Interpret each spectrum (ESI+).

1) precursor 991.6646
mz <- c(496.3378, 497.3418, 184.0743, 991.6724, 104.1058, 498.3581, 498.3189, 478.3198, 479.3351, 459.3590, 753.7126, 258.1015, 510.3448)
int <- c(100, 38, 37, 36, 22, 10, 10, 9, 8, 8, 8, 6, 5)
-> The ion is C48H101N2O14P2+. Class: Glycerophospholipids. Observed at 2475 s.
Peaks:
104.1058: C5H14NO+
753.7126: C46H93N2O5+
991.6724: C48H101N2O14P2+ precursor

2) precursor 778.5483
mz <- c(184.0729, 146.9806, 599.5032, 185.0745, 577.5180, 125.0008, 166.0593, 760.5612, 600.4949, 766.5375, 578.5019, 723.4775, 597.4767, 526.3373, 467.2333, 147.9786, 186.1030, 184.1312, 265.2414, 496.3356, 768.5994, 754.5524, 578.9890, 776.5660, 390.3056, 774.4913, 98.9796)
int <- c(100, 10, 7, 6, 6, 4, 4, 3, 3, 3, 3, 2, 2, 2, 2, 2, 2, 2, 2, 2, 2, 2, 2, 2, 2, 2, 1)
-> Likely formula C44H76NO8P ([M+H]+, ion C44H77NO8P+). Class: Glycerophospholipids. Observed at 2851 s.
Peaks:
599.5032: C39H67O4+ (C5H10NO4P lost)

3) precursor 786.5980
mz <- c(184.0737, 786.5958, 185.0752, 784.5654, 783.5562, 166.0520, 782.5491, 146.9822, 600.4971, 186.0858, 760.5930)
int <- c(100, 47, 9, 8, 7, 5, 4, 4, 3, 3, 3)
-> The ion is C44H85NO8P+. Class: Glycerophospholipids. Observed at 2567 s.
Peaks:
166.0520: C8H8NO3+
786.5958: C44H85NO8P+ precursor

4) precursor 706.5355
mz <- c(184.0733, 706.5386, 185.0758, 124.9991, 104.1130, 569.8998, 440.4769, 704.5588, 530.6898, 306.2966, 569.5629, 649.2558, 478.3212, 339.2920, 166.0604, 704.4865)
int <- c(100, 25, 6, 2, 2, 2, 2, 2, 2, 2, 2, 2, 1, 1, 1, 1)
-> Likely formula C38H76NO8P ([M+H]+, ion C38H77NO8P+). Class: Glycerophospholipids. Observed at 2577 s.

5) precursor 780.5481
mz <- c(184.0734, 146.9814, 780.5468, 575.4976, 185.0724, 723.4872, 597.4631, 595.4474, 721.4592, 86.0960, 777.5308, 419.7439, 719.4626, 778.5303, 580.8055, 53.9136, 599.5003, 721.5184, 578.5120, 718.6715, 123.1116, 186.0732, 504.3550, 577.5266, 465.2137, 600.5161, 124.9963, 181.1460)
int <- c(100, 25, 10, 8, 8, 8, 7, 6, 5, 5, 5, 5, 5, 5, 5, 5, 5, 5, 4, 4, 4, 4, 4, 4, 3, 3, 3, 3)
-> Lipid PC 36:5 (C44H78NO8P, [M+H]+); chains and positions are not fixed. Observed at 2557 s.
Peaks:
86.0960: C5H12N+
595.4474: C35H64O5P+ (C9H15NO3 lost)
721.5184: C42H74O7P+ (C2H5NO lost)
780.5468: C44H79NO8P+ precursor

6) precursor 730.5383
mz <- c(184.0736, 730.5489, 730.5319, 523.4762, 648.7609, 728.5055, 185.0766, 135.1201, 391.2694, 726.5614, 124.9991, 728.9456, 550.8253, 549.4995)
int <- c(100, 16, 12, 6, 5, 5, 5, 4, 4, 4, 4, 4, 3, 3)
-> Likely formula C40H76NO8P ([M+H]+, ion C40H77NO8P+). Class: Glycerophospholipids. Observed at 2848 s.
Peaks:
523.4762: C33H63O4+
730.5319: C40H77NO8P+ precursor

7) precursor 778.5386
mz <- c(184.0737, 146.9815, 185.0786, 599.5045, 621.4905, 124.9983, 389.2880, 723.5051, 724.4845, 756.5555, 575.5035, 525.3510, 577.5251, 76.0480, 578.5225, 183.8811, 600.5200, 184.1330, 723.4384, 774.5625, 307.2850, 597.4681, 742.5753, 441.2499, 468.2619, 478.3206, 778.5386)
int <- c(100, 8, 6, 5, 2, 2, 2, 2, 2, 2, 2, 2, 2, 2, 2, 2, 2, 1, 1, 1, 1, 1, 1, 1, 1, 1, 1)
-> Likely formula C44H76NO8P ([M+H]+, ion C44H77NO8P+). Class: Glycerophospholipids. Observed at 2842 s.
Peaks:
599.5045: C39H67O4+ (C5H10NO4P lost)
778.5386: C44H77NO8P+ precursor

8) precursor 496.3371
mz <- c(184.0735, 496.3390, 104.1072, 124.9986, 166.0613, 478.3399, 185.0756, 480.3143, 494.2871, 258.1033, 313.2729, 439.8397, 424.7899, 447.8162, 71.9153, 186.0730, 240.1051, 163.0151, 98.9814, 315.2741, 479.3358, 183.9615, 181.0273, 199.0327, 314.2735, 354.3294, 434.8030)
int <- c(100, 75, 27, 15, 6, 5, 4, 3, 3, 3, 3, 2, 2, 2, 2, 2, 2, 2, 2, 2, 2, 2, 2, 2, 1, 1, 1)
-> The ion is C24H51NO7P+. Class: Glycerophospholipids. Observed at 2469 s.
Peaks:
104.1072: C5H14NO+
124.9986: C2H6O4P+
166.0613: C5H13NO3P+
496.3390: C24H51NO7P+ precursor

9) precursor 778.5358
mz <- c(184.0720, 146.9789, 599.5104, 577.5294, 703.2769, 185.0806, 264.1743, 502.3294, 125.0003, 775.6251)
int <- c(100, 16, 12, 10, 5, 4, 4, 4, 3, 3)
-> The ion is C42H78NNaO8P+. Class: Glycerophospholipids. Another ion of the same compound would help confirm this. Observed at 2719 s.

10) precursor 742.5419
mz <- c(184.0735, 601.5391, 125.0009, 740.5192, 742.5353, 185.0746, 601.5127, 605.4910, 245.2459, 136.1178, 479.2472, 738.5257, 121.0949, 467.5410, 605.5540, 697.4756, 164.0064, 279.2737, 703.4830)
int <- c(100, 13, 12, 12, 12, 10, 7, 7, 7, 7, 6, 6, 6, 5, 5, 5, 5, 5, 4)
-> Ion formula probably C41H77NO8P+. Observed at 2824 s.
Peaks:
125.0009: C2H6O4P+
245.2459: C15H33O2+
605.4910: C34H70O6P+ (C7H7NO2 lost)
605.5540: C39H73O4+ (C2H4NO4P lost)
697.4756: C39H70O8P+ (C2H7N lost)
742.5353: C41H77NO8P+ precursor

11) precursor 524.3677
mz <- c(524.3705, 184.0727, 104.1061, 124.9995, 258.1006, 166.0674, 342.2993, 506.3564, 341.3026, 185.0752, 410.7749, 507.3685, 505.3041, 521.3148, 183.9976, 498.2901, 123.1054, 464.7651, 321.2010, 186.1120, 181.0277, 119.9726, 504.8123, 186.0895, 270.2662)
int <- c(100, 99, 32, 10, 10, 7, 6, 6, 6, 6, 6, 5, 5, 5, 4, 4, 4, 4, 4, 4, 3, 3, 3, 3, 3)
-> The ion is C26H55NO7P+. Class: Glycerophospholipids. Observed at 2779 s.
Peaks:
104.1061: C5H14NO+
124.9995: C2H6O4P+
341.3026: C21H41O3+ (C5H14NO4P lost)
342.2993: C20H40NO3+ (C6H15O4P lost)
506.3564: C26H53NO6P+ (H2O lost)
524.3705: C26H55NO7P+ precursor

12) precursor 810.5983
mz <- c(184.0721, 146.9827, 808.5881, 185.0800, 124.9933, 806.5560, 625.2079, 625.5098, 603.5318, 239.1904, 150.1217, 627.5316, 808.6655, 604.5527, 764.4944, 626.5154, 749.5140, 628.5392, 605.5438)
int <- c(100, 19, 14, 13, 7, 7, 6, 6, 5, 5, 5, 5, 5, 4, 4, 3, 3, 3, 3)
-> Likely formula C46H84NO8P ([M+H]+, ion C46H85NO8P+). Class: Glycerophospholipids. Observed at 2660 s.
Peaks:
146.9827: C4H4O4P+
185.0800: C9H13O4+

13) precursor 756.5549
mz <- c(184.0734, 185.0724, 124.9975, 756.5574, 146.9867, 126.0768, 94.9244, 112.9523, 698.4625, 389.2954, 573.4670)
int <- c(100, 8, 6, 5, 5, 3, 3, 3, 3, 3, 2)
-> Likely formula C42H78NO8P ([M+H]+, ion C42H79NO8P+). Class: Glycerophospholipids. Observed at 2492 s.

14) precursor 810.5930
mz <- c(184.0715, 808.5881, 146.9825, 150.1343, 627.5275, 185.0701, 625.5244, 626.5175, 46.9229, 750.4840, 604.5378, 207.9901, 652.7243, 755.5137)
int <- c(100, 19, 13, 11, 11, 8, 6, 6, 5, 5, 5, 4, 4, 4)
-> Likely formula C46H84NO8P ([M+H]+, ion C46H85NO8P+). Class: Glycerophospholipids. Observed at 2691 s.
Peaks:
146.9825: C4H4O4P+

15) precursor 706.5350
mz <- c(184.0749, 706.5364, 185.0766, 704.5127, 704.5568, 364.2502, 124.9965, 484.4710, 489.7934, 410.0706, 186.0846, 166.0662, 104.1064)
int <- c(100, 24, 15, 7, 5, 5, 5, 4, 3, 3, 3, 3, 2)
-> Likely formula C38H76NO8P ([M+H]+, ion C38H77NO8P+). Class: Glycerophospholipids. Observed at 2450 s.
Peaks:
364.2502: C21H34NO4+
706.5364: C38H77NO8P+ precursor

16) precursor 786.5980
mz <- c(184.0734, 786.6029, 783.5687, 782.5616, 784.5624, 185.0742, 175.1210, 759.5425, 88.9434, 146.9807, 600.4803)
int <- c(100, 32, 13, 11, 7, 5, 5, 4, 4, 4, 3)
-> The ion is C44H85NO8P+. Class: Glycerophospholipids. Observed at 2502 s.

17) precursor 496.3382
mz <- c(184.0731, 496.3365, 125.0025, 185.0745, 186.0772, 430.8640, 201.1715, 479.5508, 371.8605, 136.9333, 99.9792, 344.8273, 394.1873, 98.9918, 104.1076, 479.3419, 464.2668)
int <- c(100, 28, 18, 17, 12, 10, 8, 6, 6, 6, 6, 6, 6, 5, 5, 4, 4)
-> The ion is C24H51NO7P+. Class: Glycerophospholipids. Observed at 2422 s.
Peaks:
104.1076: C5H14NO+
496.3365: C24H51NO7P+ precursor

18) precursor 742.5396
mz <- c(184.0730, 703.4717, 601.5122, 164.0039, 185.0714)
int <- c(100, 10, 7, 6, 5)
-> Likely formula C41H76NO8P ([M+H]+, ion C41H77NO8P+). Class: Glycerophospholipids. Observed at 2666 s.

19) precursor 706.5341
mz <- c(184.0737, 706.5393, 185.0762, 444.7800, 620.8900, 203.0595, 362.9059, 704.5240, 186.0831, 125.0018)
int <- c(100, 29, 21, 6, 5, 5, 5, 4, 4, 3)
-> Likely formula C38H76NO8P ([M+H]+, ion C38H77NO8P+). Class: Glycerophospholipids. Observed at 2418 s.

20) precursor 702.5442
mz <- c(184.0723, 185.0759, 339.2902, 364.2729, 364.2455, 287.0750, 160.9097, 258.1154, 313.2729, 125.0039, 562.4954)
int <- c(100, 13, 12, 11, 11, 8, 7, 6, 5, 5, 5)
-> The ion is C39H77NO7P+. Class: Glycerophospholipids. Observed at 2701 s.
Peaks:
258.1154: C15H16NO3+
313.2729: C19H37O3+
339.2902: C21H39O3+
562.4954: C32H69NO4P+ (C7H8O3 lost)

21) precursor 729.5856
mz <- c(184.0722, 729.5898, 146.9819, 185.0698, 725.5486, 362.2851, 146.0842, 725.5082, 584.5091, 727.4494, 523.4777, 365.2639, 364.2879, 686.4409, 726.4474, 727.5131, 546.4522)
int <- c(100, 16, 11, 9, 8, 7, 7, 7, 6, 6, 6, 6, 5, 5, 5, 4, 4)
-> Lipid SM 36:2;O2 (C41H81N2O6P, [M+H]+); chains and positions are not fixed. Observed at 2857 s.

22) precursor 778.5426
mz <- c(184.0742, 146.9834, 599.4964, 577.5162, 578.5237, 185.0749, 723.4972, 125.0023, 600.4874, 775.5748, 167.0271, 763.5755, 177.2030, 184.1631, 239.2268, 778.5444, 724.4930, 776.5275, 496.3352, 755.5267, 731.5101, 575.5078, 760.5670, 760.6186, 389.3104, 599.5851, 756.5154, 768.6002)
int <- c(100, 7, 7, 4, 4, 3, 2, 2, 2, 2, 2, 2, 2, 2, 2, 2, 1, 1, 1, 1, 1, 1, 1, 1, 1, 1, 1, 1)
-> Lipid PC 36:6 (C44H76NO8P, [M+H]+); chains and positions are not fixed. Observed at 2816 s.
Peaks:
146.9834: C4H4O4P+
778.5444: C44H77NO8P+ precursor

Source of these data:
Species: Homo sapiens
Mass spectrometer: maXis
Study design: Metabolomics of human cystic fibrosis lung tissue samples analysed by mass spectrometry.
Material: lung tissue
Method: maXis instrument
Clinical group: cystic fibrosis
Data set: CysticFibrosis LungTissue
